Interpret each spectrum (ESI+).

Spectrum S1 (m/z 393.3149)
**tall (over 33%)** 173.0959 [C12H13O+], 268.1818 [C19H24O+•], 393.3150 [C28H41O+ precursor]
**medium (8 to 33%)** 253.1587 [C18H21O+], 269.1857
**short (up to 8%)** 83.0854 [C6H11+], 109.1001 [C8H13+], 123.1168 [C9H15+], 145.0996 [C11H13+], 155.0834, 157.1022, 171.1163 [C13H15+], 174.1003, 183.1179, 197.1314 [C15H17+], 199.1131, 209.1307 [C16H17+], 211.1489, 213.1268 [C15H17O+], 214.1320, 223.1465 [C17H19+], 224.1572, 227.1441, 241.1585 [C17H21O+], 251.1787 [C19H23+], 254.1644, 267.1737 [C19H23O+], 375.3057
Annotation: Best ion formula, uncertain: C28H41O+. This ion alone may not settle the call. Retention 6.5 min.

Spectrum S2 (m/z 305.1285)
**tall (over 33%)** 118.0643 [C8H8N+], 187.0865 [C11H11N2O+]
**medium (8 to 33%)** 117.0565 [C8H7N+•], 185.0712 [C11H9N2O+], 188.0900, 212.0577 [C12H8N2O2+•], 277.1336 [C18H17N2O+ (CO lost)], 289.0969 [C18H13N2O2+ (CH4 lost)], 290.1047 [C18H14N2O2+•], 303.1124, 305.1289 [C19H17N2O2+ precursor]
**short (up to 8%)** 91.0536 [C7H7+], 119.0686, 130.0627, 132.0800 [C9H10N+], 142.0646, 144.0443, 145.0525, 146.0607, 156.0439, 186.0748, 218.0957, 245.1066 [C17H13N2+ (C2H4O2 lost)], 262.1095, 271.0839, 272.0935, 275.1169, 291.1077
Annotation: C19H17N2O2+; most likely C19H16N2O2 as [M+H]+. No structure assigned. Retention 5.7 min.
Ranked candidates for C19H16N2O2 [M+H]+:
3,6-dibenzylidene-5-methoxypyrazin-2-one, COc1nc(=Cc2ccccc2)c(=O)[nH]c1=Cc1ccccc1: 48%
3,6-dibenzylidene-1-methylpiperazine-2,5-dione, Cn1c(=Cc2ccccc2)c(O)nc(=Cc2ccccc2)c1=O: 4%
something else: 48%

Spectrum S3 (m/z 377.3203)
**tall (over 33%)** 157.1001 [C12H13+], 159.1164 [C12H15+], 377.3188 [C28H41+ precursor]
**medium (8 to 33%)** 69.0703 [C5H9+], 81.0692 [C6H9+], 83.0850 [C6H11+], 95.0857 [C7H11+], 107.0853 [C8H11+], 109.1016 [C8H13+], 149.1306, 155.0879, 158.1037, 182.1107, 183.1168 [C14H15+], 197.1320 [C15H17+], 211.1479 [C16H19+], 235.1481 [C18H19+], 249.1623 [C19H21+], 250.1712 [C19H22+•], 251.1799, 252.1825, 253.1931 [C19H25+], 375.3060
**short (up to 8%)** 93.0702 [C7H9+], 105.0693 [C8H9+], 171.1181, 209.1348, 225.1618 [C17H21+]
Annotation: The ion is C28H41+. Retention 5.9 min.

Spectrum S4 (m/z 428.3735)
**tall (over 33%)** 106.0490 [C3H8NO3+]
**medium (8 to 33%)** 60.0464, 81.0707, 88.0387 [C3H6NO2+], 95.0849 [C7H11+], 109.1011 [C8H13+], 410.3620 [C25H48NO3+ (H2O lost)]
**short (up to 8%)** 97.0636, 107.0852, 119.0845, 122.1020, 123.0410, 123.0800, 123.1173 [C9H15+], 133.1002, 137.0554, 147.1165, 157.1001, 181.0842, 183.0644, 207.1012, 209.0775, 223.0932, 237.1095, 255.1213, 267.1212, 295.1533, 411.3624
Annotation: [M+H]+ of C25H49NO4; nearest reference CCCCCCCCCCCCCCCCCCCCCC(=O)NC(CO)C(=O)O, or a close isomer. The spectrum does not place double bonds or branches. Retention 6.7 min.

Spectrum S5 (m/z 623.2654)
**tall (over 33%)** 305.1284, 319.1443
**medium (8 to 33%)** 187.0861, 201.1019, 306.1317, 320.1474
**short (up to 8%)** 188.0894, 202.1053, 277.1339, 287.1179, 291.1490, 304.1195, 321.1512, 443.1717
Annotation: Not annotated. Retention 5.9 min.

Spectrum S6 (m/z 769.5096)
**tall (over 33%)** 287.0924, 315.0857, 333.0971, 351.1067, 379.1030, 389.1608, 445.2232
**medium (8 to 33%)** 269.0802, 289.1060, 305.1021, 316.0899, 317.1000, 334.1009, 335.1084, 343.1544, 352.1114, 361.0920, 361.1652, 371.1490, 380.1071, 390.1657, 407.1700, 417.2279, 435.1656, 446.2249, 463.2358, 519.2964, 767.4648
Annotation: No annotation. Retention 7.1 min.

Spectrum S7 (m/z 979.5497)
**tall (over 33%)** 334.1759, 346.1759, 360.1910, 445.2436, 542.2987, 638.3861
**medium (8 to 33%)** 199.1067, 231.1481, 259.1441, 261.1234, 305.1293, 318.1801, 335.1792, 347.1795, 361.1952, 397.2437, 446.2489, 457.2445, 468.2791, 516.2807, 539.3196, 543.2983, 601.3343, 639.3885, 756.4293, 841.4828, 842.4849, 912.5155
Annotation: Unassigned. Retention 5.3 min.

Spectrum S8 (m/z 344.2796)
**tall (over 33%)** 106.0488 [C3H8NO3+]
**medium (8 to 33%)** 88.0391 [C3H6NO2+], 95.0856 [C7H11+]
**short (up to 8%)** 60.0476, 71.0855, 81.0698 [C6H9+], 85.0302, 85.1009 [C6H13+], 97.0657, 97.1013 [C7H13+], 99.0792, 105.0691, 109.0646, 109.0973, 111.0442, 111.0807, 113.0590, 115.0558, 119.0856, 123.0791, 123.1180, 125.0580, 145.0457, 162.1354, 255.1240, 280.2645, 326.2733, 327.2655
Annotation: Formula C19H37NO4, ion [M+H]+. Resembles Ser-C16:0 (CCCCCCCCCCCCCCCC(=O)NC(CO)C(=O)O) but not peak for peak; possibly an isomer. The spectrum does not place double bonds or branches. Retention 5.5 min.

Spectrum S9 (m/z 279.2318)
**tall (over 33%)** 81.0697 [C6H9+], 93.0696 [C7H9+], 95.0852 [C7H11+], 109.1004 [C8H13+]
**medium (8 to 33%)** 67.0545 [C5H7+], 79.0531 [C6H7+], 83.0836, 91.0545 [C7H7+], 105.0691 [C8H9+], 107.0831, 109.0654, 119.0849 [C9H11+], 121.1002 [C9H13+], 123.0803 [C8H11O+], 123.1166 [C9H15+], 131.0840 [C10H11+], 149.1324 [C11H17+], 161.1339, 225.1012, 238.1058, 261.2251, 279.2321 [C18H31O2+ precursor]
**short (up to 8%)** 82.0732, 96.0860, 123.0402, 135.1190, 221.1154, 277.1392
Annotation: The ion is C18H31O2+. Class: Fatty Acyls. Retention 5.8 min.

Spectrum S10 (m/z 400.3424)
**tall (over 33%)** 106.0495 [C3H8NO3+]
**medium (8 to 33%)** 88.0387 [C3H6NO2+], 95.0844 [C7H11+], 109.0998 [C8H13+], 382.3327
**short (up to 8%)** 60.0455, 71.0837, 81.0694 [C6H9+], 83.0853 [C6H11+], 85.1014 [C6H13+], 97.0635, 97.1017 [C7H13+], 99.0432, 107.0513, 123.0414, 123.0802, 123.1161 [C9H15+], 137.0589, 137.0949, 137.1313 [C10H17+], 181.0831, 195.0991, 197.0796, 209.0778, 255.1203, 336.3236 [C22H42NO+ (CH2O2 + H2O lost)], 383.3260
Annotation: [M+H]+ of C23H45NO4; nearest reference CCCCCCCCCCCCCCCCCCCC(=O)NC(CO)C(=O)O, or a close isomer. Chain isomers are possible. Retention 6.3 min.

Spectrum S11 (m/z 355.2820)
**tall (over 33%)** 355.2825 [C21H39O4+ precursor]
**medium (8 to 33%)** 95.0850 [C7H11+]
**short (up to 8%)** 81.0695 [C6H9+], 83.0852 [C6H11+], 93.0694 [C7H9+], 97.0625, 107.0851 [C8H11+], 109.0607, 109.0999 [C8H13+], 111.0413, 111.0779, 113.0582, 119.0858 [C9H11+], 121.0645 [C8H9O+], 121.1010 [C9H13+], 123.0437 [C7H7O2+], 123.0780, 123.1172 [C9H15+], 125.0930, 127.0743 [C7H11O2+], 133.1010 [C10H13+], 137.0949 [C9H13O+], 147.1140, 161.1348, 163.1510, 175.1474 [C13H19+], 245.2293, 263.2367 [C18H31O+ (C3H8O3 lost)]
Annotation: C21H39O4+; most likely C21H38O4 as [M+H]+. No structure assigned. Retention 5.7 min.

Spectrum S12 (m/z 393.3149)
**tall (over 33%)** 157.1011 [C12H13+], 209.1324 [C16H17+], 223.1468 [C17H19+], 235.1466 [C18H19+], 249.1636 [C19H21+], 250.1707 [C19H22+•], 251.1803, 375.3038 [C28H39+ (H2O lost)]
**medium (8 to 33%)** 69.0694 [C5H9+], 109.1011 [C8H13+], 123.0787, 149.0216, 169.0999 [C13H13+], 183.1151, 195.1179, 197.1335, 207.1144, 208.1248 [C16H16+•], 210.1367, 211.1463 [C16H19+], 221.1326 [C17H17+], 222.1360, 234.1383 [C18H18+•], 236.1516, 262.1734, 267.1745 [C19H23O+], 376.3049, 391.2854
Annotation: Best ion formula, uncertain: C28H41O+. Retention 5.4 min.

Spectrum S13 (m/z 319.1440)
**tall (over 33%)** 132.0804 [C9H10N+], 201.1023 [C12H13N2O+], 291.1489 [C19H19N2O+ (CO lost)]
**medium (8 to 33%)** 91.0537 [C7H7+], 131.0713, 175.0618, 202.1051, 275.1166 [C18H15N2O+ (C2H4O lost)], 303.1136, 304.1190 [C19H16N2O2+•], 319.1451 [C20H19N2O2+ precursor]
**short (up to 8%)** 105.0688 [C8H9+], 115.0525, 117.0570, 118.0628, 130.0645 [C9H8N+], 133.0817, 144.0782, 146.0966, 185.0703 [C11H9N2O+], 190.0881, 198.0783, 199.0870, 259.1230, 276.1247, 287.1182, 288.1253, 292.1513
Annotation: C20H19N2O2+; most likely C20H18N2O2 as [M+H]+. No structure assigned. Class: Diazines. Retention 5.3 min.
Ranked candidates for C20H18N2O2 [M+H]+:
3,6-dibenzylidene-1,4-dimethylpiperazine-2,5-dione, Cn1c(=O)c(=Cc2ccccc2)n(C)c(=O)c1=Cc1ccccc1: 12%
3,6-dibenzylidene-5-methoxy-1-methylpyrazin-2-one, COc1nc(=Cc2ccccc2)c(=O)n(C)c1=Cc1ccccc1 (in silico): 12%
something else: 76%

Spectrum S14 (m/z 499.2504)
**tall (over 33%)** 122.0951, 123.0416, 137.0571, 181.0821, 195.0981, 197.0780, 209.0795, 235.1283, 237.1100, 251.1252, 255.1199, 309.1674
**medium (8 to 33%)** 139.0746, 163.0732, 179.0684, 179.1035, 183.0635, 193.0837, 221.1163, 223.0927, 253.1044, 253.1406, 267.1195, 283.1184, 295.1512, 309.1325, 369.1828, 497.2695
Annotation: Unassigned. Retention 7.7 min.

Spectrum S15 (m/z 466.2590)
**tall (over 33%)** 202.0496 [C11H8NO3+], 466.2587 [C28H36NO5+ precursor]
**medium (8 to 33%)** 135.1166 [C10H15+], 148.0390 [C8H6NO2+], 203.0544
**short (up to 8%)** 95.0831, 106.0289, 107.0845 [C8H11+], 109.0991, 122.0598, 123.0793, 147.1160, 149.0428, 149.1320, 189.1644, 191.1785 [C14H23+], 208.0704, 251.1223, 271.1679, 366.3386, 392.2217
Annotation: C28H36NO5+; most likely C28H35NO5 as [M+H]+. No structure assigned. Retention 5.3 min.
Ranked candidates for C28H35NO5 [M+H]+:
Pyripyropene F, CCC(=O)OC1CCC2(C)C3Cc4c(cc(-c5cccnc5)oc4=O)OC3(C)CCC2C1(C)C: 49%
CCC1(C)C(OC(C)=O)CCC2(C)C3Cc4c(cc(-c5cccnc5)oc4=O)OC3(C)CCC12: 10%
something else: 41%

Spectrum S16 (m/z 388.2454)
**tall (over 33%)** 388.2462 [C21H35NNaO4+ precursor]
**medium (8 to 33%)** 121.0990, 148.1112 [C10H14N+], 176.1066 [C11H14NO+], 194.1178 [C11H16NO2+], 276.1206 [C13H19NNaO4+], 333.2747
**short (up to 8%)** 93.0687 [C7H9+], 101.0615, 109.0613 [C5H10NaO+], 109.1009 [C8H13+], 111.0449, 123.0823, 124.0839, 134.0955 [C9H12N+], 139.0732 [C6H12NaO2+], 149.0225 [C8H5O3+], 149.0979, 167.1063 [C10H15O2+], 183.0596, 195.1249 [C11H17NO2+•], 212.1287, 216.0973, 255.1130, 277.1248, 296.3378, 328.2239 [C19H31NNaO2+ (C2H4O2 lost)], 385.2945
Annotation: The ion is C21H35NNaO4+. This ion alone may not settle the call. Retention 5.8 min.

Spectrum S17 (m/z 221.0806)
**tall (over 33%)** 178.0623 [C10H10O3+•], 206.0576 [C11H10O4+•], 221.0818 [C12H13O4+ precursor]
**medium (8 to 33%)** 105.0690 [C8H9+], 150.0660, 177.0545 [C10H9O3+ (C2H4O lost)], 205.0511
**short (up to 8%)** 97.0640, 104.0636, 119.0833, 123.0808, 134.9583, 135.0450, 141.9671, 160.0513, 161.0270, 165.0908 [C10H13O2+ (C2O2 lost)], 172.9905, 191.9991, 207.0546
Annotation: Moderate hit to 5,7-Dimethoxy-4-methylcoumarin, COc1cc(OC)c2c(C)cc(=O)oc2c1; C12H12O4 as [M+H]+. The formula is firmer than the structure. The isomer Eugenitin (COc1cc2oc(C)cc(=O)c2c(O)c1C) fits about as well. Retention 9.9 min.

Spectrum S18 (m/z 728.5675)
**tall (over 33%)** 276.2689 [C19H34N+]
**medium (8 to 33%)** 259.2419 [C19H31+], 272.2582 [C16H34NO2+], 277.2706, 294.2785 [C19H36NO+], 368.3161 [C22H42NO3+], 530.4926 [C35H64NO2+], 531.4969, 548.5043 [C35H66NO3+]
**short (up to 8%)** 123.0412, 137.0561, 181.0827, 237.1096, 247.2430, 253.1068, 260.2448, 264.2689, 310.2763, 329.1592, 338.3049, 350.3053, 369.1836, 369.3218, 385.1837, 532.5090 [C35H66NO2+], 549.5062, 710.5565 [C41H76NO8+ (H2O lost)], 711.5612
Annotation: Lipid HexCer 35:2;O3 (C41H77NO9, [M+H]+); chains and positions are not fixed. Retention 7.2 min.

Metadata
Species: Penicillium expansum
Instrument: impact HD
Preparation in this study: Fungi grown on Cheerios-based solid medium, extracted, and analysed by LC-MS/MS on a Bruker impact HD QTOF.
Material: fungal culture extract
Medium: Cheerios-based medium
Dataset: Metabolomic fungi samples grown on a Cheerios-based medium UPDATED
Tags: Metabolomic, fungi, Microbes, Cheerios
